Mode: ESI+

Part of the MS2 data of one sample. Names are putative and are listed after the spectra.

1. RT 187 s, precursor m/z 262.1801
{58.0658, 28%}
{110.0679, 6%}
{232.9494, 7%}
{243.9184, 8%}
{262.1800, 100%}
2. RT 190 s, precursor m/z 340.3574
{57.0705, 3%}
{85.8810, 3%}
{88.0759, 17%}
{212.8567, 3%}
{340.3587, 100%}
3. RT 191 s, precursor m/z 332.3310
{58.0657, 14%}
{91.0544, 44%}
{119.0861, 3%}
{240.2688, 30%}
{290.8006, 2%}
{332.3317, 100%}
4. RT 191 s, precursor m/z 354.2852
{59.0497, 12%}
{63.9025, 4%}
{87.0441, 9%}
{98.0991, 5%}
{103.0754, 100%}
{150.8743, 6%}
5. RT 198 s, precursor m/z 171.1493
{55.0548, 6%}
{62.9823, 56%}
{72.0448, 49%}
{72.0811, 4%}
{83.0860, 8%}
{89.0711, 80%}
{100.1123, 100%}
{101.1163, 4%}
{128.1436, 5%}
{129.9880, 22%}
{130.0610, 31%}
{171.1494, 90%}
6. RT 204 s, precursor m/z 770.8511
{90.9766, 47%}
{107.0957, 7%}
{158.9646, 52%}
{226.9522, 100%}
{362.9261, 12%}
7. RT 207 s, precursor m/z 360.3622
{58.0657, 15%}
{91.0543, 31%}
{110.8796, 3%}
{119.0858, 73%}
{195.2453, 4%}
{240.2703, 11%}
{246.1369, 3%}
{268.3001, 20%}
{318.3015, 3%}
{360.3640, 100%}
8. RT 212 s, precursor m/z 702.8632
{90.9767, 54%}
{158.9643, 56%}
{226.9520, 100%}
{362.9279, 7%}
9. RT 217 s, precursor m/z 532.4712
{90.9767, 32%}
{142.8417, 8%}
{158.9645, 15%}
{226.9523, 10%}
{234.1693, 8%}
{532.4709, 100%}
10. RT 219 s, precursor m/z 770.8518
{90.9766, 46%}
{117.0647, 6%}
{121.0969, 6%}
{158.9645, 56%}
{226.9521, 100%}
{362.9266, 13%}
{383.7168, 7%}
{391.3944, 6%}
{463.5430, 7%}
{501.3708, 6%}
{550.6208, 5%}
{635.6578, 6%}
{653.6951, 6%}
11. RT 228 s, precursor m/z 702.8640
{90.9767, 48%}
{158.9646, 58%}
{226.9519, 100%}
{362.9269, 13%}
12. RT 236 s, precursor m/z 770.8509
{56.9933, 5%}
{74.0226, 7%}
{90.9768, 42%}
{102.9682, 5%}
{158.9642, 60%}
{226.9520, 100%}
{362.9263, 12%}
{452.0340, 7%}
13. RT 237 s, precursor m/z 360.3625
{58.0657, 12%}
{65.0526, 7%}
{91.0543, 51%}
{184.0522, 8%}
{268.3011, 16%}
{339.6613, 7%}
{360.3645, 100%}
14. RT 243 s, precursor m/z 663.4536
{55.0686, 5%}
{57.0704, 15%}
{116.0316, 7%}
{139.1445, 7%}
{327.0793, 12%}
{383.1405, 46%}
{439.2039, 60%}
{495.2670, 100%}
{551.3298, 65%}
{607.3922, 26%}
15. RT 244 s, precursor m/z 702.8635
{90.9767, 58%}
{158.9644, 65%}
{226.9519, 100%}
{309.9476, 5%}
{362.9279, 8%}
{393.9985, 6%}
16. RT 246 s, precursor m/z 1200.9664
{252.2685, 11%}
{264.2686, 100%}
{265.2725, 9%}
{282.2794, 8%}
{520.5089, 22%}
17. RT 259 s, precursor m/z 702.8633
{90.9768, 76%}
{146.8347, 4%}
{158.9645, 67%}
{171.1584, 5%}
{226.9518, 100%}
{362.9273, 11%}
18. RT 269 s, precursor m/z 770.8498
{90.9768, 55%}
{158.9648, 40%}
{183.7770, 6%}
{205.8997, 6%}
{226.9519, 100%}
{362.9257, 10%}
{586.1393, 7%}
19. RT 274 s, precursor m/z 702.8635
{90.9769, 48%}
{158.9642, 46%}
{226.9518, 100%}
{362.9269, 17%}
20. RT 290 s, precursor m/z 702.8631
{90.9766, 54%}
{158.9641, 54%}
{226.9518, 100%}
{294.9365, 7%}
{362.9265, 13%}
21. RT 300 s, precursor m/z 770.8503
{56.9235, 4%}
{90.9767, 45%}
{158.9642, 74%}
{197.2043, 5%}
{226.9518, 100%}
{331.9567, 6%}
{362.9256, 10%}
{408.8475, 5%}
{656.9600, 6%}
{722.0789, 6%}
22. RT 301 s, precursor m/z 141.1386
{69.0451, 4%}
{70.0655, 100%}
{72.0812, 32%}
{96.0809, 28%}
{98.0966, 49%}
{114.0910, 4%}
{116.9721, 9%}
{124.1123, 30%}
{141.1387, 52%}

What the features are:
1 (262.1801): Ion formula C16H24NO2+; adduct and structure open.
Fragment ions: 58.0658 = C3H8N+; 262.1800 = C16H24NO2+ precursor
Candidates for C16H25NO3 [M+H-H2O]+, with the chance of each: Axomadol, COc1cccc(C2(O)CC(O)CCC2CN(C)C)c1 0.30; not listed 0.70
2 (340.3574): Ion formula C22H46NO+; adduct and structure open.
Fragment ions: 57.0705 = C4H9+; 88.0759 = C4H10NO+; 340.3587 = C22H46NO+ precursor
Candidates for C22H45NO [M+H]+, with the chance of each: Docosanamide, CCCCCCCCCCCCCCCCCCCCCC(N)=O 0.22; 4-octadecylmorpholine, CCCCCCCCCCCCCCCCCCN1CCOCC1 0.11; 4-(16-methylheptadecyl)morpholine, CC(C)CCCCCCCCCCCCCCCN1CCOCC1 0.06; 2-methyl-N-octadecylpropanamide, CCCCCCCCCCCCCCCCCCNC(=O)C(C)C 0.04; not listed 0.57
3 (332.3310): Ion formula C23H42N+; adduct and structure open. Likely class: Benzene and substituted derivatives.
Fragment ions: 58.0657 = C3H8N+; 91.0544 = C7H7+; 119.0861 = C9H11+; 240.2688 = C16H34N+; 332.3317 = C23H42N+ precursor
4 (354.2852): Ion C17H40NO6+, likely [M+NH4]+ of C17H36O6; structure open. Likely class: Organooxygen compounds.
Fragment ions: 59.0497 = C3H7O+; 87.0441 = C4H7O2+; 103.0754 = C5H11O2+
Candidates for C17H36O6 [M+NH4]+, with the chance of each: CCCCOCCOCCOCOCCOCCOCCCC 0.40; not listed 0.60
5 (171.1493): Ion C9H19N2O+, likely [M+H]+ of C9H18N2O; structure open.
Fragment ions: 55.0548 = C4H7+; 72.0448 = C3H6NO+; 72.0811 = C4H10N+; 83.0860 = C6H11+; 89.0711 = C3H9N2O+; 100.1123 = C6H14N+; 128.1436 = C8H18N+; 171.1494 = C9H19N2O+ precursor
6 (770.8511): No annotation.
7 (360.3622): Ion C25H46N+, likely [M]+ of C25H46N; structure open. Likely class: Benzene and substituted derivatives.
Fragment ions: 58.0657 = C3H8N+; 91.0543 = C7H7+; 119.0858 = C9H11+; 268.3001 = C18H38N+; 360.3640 = C25H46N+ precursor
Candidates for C25H46N [M]+, with the chance of each: (4-ethylphenyl)methyl-dimethyl-tetradecylazanium, CCCCCCCCCCCCCC[N+](C)(C)Cc1ccc(CC)cc1 0.49; Cetalkonium, CCCCCCCCCCCCCCCC[N+](C)(C)Cc1ccccc1 0.13; not listed 0.38
8 (702.8632): Not annotated.
9 (532.4712): No confident match or formula.
10 (770.8518): Unassigned.
11 (702.8640): No confident match or formula.
12 (770.8509): No annotation.
13 (360.3625): [M]+ of C25H46N: Cetalkonium, CCCCCCCCCCCCCCCC[N+](C)(C)Cc1ccccc1, or an isomer much like it. Likely class: Benzene and substituted derivatives.
Fragment ions: 58.0657 = C3H8N+; 91.0543 = C7H7+; 268.3011 = C18H38N+; 360.3645 = C25H46N+ precursor
Candidates for C25H46N [M]+, with the chance of each: Cetalkonium, CCCCCCCCCCCCCCCC[N+](C)(C)Cc1ccccc1 0.95; not listed 0.05
14 (663.4536): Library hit: Tris(2,4-di-tert-butylphenyl)phosphate; C42H63O4P; [M+H]+; CC(C)(C)c1ccc(OP(=O)(Oc2ccc(C(C)(C)C)cc2C(C)(C)C)Oc2ccc(C(C)(C)C)cc2C(C)(C)C)c(C(C)(C)C)c1. (Organic acids and derivatives / Organic phosphoric acids and derivatives).
Fragment ions: 383.1405 = C22H24O4P+; 439.2039 = C26H32O4P+; 495.2670 = C30H40O4P+; 551.3298 = C34H48O4P+; 607.3922 = C38H56O4P+
15 (702.8635): No confident match or formula.
16 (1200.9664): Not annotated.
17 (702.8633): Unknown.
18 (770.8498): No annotation.
19 (702.8635): No confident match or formula.
20 (702.8631): No annotation.
21 (770.8503): Unassigned.
22 (141.1386): Ion C8H17N2+, likely [M+H]+ of C8H16N2; structure open.
Fragment ions: 69.0451 = C3H5N2+; 70.0655 = C4H8N+; 72.0812 = C4H10N+; 96.0809 = C6H10N+; 98.0966 = C6H12N+; 124.1123 = C8H14N+; 141.1387 = C8H17N2+ precursor
